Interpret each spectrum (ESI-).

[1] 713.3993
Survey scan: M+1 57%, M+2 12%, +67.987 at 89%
(345.2044,999)
(277.2181,791) (C15H33O2S-)
(300.9716,401)
(577.4352,290) (C35H54FN6- (CN2O4S lost))
(301.0148,277)
(112.9859,183) (C5H2FS-)
(709.7099,163)
(281.2529,94)
(540.0682,93)
(74.0706,87)
(296.1696,85)
(135.1038,84) (C4H12FN4-)
(75.9015,79)
(82.9406,76)
Annotation: Best formula C36H55FN8O4S as [M-H]-; not identified further. Retention time: 570 s. Collision energy 40.

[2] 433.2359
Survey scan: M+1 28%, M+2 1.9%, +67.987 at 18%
(152.9950,999) (C3H6O5P-)
(78.9579,434) (O3P-)
(433.2360,299) (C21H38O7P- precursor)
(96.9686,39)
(171.0058,30)
(150.9801,20)
Annotation: Likely formula C21H39O7P ([M-H]-, ion C21H38O7P-). Likely class: Glycerophospholipids. Retention time: 570 s. Collision energy 40.

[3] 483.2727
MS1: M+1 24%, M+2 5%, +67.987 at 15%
(255.2331,999)
(483.2732,574) (C22H44O9P- precursor)
(152.9951,137) (C3H6O5P-)
(78.9578,38)
(227.0328,32)
(300.9881,26)
Annotation: lysophosphatidylglycerol; LPG 16:0; C22H45O9P; [M-H]-. The spectrum gives chain length, not branching or attachment site. Retention time: 574 s. Collision energy 40.

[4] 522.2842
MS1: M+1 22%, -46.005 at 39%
(152.9950,999) (C3H6O5P-)
(435.2516,504)
(78.9579,457) (O3P-)
(112.9846,399)
(214.1926,319)
(522.2816,194) (C24H45NO9P- precursor)
(214.2189,172)
(113.9890,138)
(249.9663,132)
(300.9970,126)
(248.9633,113)
(180.9744,58)
(256.2397,48)
(96.9689,43) (H2O4P-)
(316.9529,39)
(281.2504,37)
(317.9550,36)
(174.9487,36)
Annotation: Composition C24H45NO9P-; not identified further. Likely class: Glycerophospholipids. Retention time: 578 s. Collision energy 40.

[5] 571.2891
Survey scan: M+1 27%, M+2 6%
(571.2894,999) (C25H48O12P- precursor)
(255.2330,462)
(152.9950,347) (C3H6O5P-)
(78.9579,257) (O3P-)
(241.0118,174)
(96.9685,60) (H2O4P-)
(315.0481,56)
(214.2740,37)
(391.2298,25)
(301.0040,22)
(255.2050,18)
(223.0026,11)
(241.2185,9)
Annotation: LPI 16:0, C25H49O12P, [M-H]-; lysophosphatidylinositol by its class-specific fragments. Retention time: 590 s. Collision energy 40.

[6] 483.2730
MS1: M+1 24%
(255.2330,999)
(483.2732,911) (C22H44O9P- precursor)
(152.9950,309) (C3H6O5P-)
(78.9579,110) (O3P-)
(227.0329,38)
(213.9963,36)
(300.9950,27)
Annotation: [M-H]- of LPG 16:0, C22H45O9P; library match, given at the level the spectrum supports. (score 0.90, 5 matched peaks). Retention time: 595 s. Collision energy 40.

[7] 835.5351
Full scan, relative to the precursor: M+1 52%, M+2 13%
(281.2487,999)
(255.2325,931)
(78.9579,898) (O3P-)
(241.0119,473)
(152.9950,387) (C3H6O5P-)
(96.9695,206) (H2O4P-)
(223.0018,107)
(300.9763,94)
(553.2830,82)
(391.2334,75)
(346.4115,62)
(464.4869,60)
(337.3752,57)
(405.8242,56)
(281.0938,55) (C14H18O4P-)
(579.6762,53)
(223.2186,53)
Annotation: phosphatidylinositol; PI 16:0_18:1; C43H81O13P; [M-H]-. Retention time: 598 s. Collision energy 40.

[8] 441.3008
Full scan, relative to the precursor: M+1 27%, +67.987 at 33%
(441.3009,999) (C28H41O4- precursor)
(151.0755,253) (C9H11O2-)
(178.0628,80) (C10H10O3-•)
(136.0520,80) (C8H8O2-•)
(179.0707,70) (C10H11O3-)
(300.9883,64)
(177.0550,46) (C10H9O3-)
(164.0470,33) (C9H8O3-•)
(149.0601,33) (C9H9O2-)
(163.0394,30) (C9H7O3-)
(150.0678,27) (C9H10O2-•)
(165.0553,25) (C9H9O3-)
(137.0600,22) (C8H9O2-)
(135.0459,20)
(221.0844,15)
(122.0377,12)
(123.0452,11) (C7H7O2-)
(304.1725,11)
Annotation: Composition C28H41O4-; not identified further. Retention time: 601 s. Collision energy 40.

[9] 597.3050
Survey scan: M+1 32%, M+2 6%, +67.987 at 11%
(597.3058,999) (C27H50O12P- precursor)
(281.2487,431)
(152.9950,389) (C3H6O5P-)
(78.9579,269) (O3P-)
(241.0115,183)
(214.9837,148)
(215.0103,91) (C8H8O5P-)
(393.2220,61)
(158.9799,58)
(96.9695,57) (H2O4P-)
(315.0548,54)
(300.9714,46)
(301.0094,45) (C11H10O8P-)
(130.9842,37)
(223.0044,28)
(417.2442,23)
(181.8720,21)
(60.0330,20)
Annotation: Lipid: LPI 18:1 (C27H51O12P, [M-H]-). Double-bond position and branching are not determined. Retention time: 605 s. Collision energy 40.

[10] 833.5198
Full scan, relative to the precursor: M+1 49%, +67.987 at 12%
(78.9578,999) (O3P-)
(279.2328,861)
(255.2329,832)
(241.0119,559)
(152.9950,393) (C3H6O5P-)
(300.9881,359)
(96.9694,208) (H2O4P-)
(223.0032,132)
(186.1081,74)
(309.0725,66) (C11H18O8P-)
(195.1417,65)
Annotation: phosphatidylinositol; PI 16:0_18:2; C43H79O13P; [M-H]-. Retention time: 616 s. Collision energy 40.

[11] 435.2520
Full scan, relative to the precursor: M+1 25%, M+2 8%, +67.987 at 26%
(152.9950,999) (C3H6O5P-)
(78.9579,458) (O3P-)
(435.2575,281)
(300.9849,111)
(96.9694,40) (H2O4P-)
(281.2547,38)
(171.0073,30)
(354.9901,21)
Annotation: C21H41O7P, seen as [M-H]-: LPA 18:1. Belongs to lysophosphatidic acid. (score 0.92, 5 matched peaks). Retention time: 618 s. Collision energy 40.

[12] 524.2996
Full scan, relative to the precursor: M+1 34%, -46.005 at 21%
(152.9951,999) (C3H6O5P-)
(437.2676,574)
(78.9579,433) (O3P-)
(524.2973,270) (C24H47NO9P- precursor)
(221.7466,125)
(213.7809,88)
(221.7688,87)
(301.0140,67)
(96.9694,63) (H2O4P-)
(213.8169,63)
(300.9747,56)
(391.9676,53)
(83.9732,50)
Annotation: Composition C24H47NO9P-; not identified further. Likely class: Glycerophospholipids. Retention time: 624 s. Collision energy 40.

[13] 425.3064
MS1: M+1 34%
(165.0550,999) (C9H9O3-)
(425.3073,332) (C28H41O3- precursor)
(137.0599,181) (C8H9O2-)
(112.9844,21)
Annotation: Likely formula C28H42O3 ([M-H]-, ion C28H41O3-). Likely class: Prenol lipids. Retention time: 666 s. Collision energy 40.

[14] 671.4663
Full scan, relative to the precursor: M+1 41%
(255.2330,999)
(152.9949,566) (C3H6O5P-)
(78.9579,493) (O3P-)
(391.2266,408)
(279.2330,315)
(671.4675,287) (C37H68O8P- precursor)
(301.0066,217)
(409.2434,117)
(415.2292,78)
(300.9651,63)
(96.9692,62) (H2O4P-)
(255.2055,45)
(406.7646,34)
Annotation: phosphatidic acid; PA 16:0_18:2; C37H69O8P; [M-H]-. Retention time: 669 s. Collision energy 40.

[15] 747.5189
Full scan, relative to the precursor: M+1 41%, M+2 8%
(281.2486,999)
(255.2327,550)
(78.9580,249) (O3P-)
(152.9949,227) (C3H6O5P-)
(747.5194,206) (C40H76O10P- precursor)
(605.0059,50)
(280.2399,46)
(301.0096,43)
(300.9784,42)
(279.2390,41)
(96.9692,39)
(171.0064,35)
(65.8996,34)
(91.8593,33)
(290.7027,31)
(53.9651,31)
(161.9105,30)
Annotation: Level 3: PG 16:0_18:1 | C40H77O10P | [M-H]-. Retention time: 678 s. Collision energy 40.

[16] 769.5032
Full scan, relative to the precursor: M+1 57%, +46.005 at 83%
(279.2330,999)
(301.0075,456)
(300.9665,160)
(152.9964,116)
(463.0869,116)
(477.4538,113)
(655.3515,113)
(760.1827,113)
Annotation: phosphatidylglycerol (or its isomer BMP); PG 18:2_18:2; C42H75O10P; [M-H]-. Double-bond positions are not determined. Retention time: 685 s. Collision energy 40.

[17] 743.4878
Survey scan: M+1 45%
(255.2322,999) (C16H31O2-)
(277.2174,919)
(279.2335,910)
(280.2366,714)
(78.9587,503) (O3P-)
(300.9798,483)
(152.9962,279)
(256.2397,197)
(506.7862,154)
(162.9061,128)
(195.9341,125)
Annotation: phosphatidylglycerol (or its isomer BMP); PG 16:0_18:3; C40H73O10P; [M-H]-. Double-bond positions are not determined. Retention time: 691 s. Collision energy 40.

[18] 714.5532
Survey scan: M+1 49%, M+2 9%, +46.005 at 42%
(59.0127,999) (C2H3O2-)
(89.0234,489) (C3H5O3-)
(213.7990,458)
(71.0127,367) (C3H3O2-)
(714.5552,313) (C40H76NO9- precursor)
(119.0340,302) (C4H7O4-)
(101.0232,242) (C4H5O3-)
(534.4901,226)
(113.0234,184) (C5H5O3-)
(179.0576,144) (C9H9NO3-•)
(213.7737,119)
(301.0073,116)
(225.2254,100)
(552.5067,86)
(85.0288,77) (C4H5O2-)
(255.2360,67)
(58.0051,57)
(131.0353,51)
Annotation: Likely formula C40H77NO9 ([M-H]-, ion C40H76NO9-). Retention time: 702 s. Collision energy 40.

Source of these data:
Species: Triticum aestivum
Instrument: Thermo Q Exactive HF-X Orbitrap
Strain: Zhoumai 22
Material: grain
Method: negative polarity, C18
Extract: 80% methanol
This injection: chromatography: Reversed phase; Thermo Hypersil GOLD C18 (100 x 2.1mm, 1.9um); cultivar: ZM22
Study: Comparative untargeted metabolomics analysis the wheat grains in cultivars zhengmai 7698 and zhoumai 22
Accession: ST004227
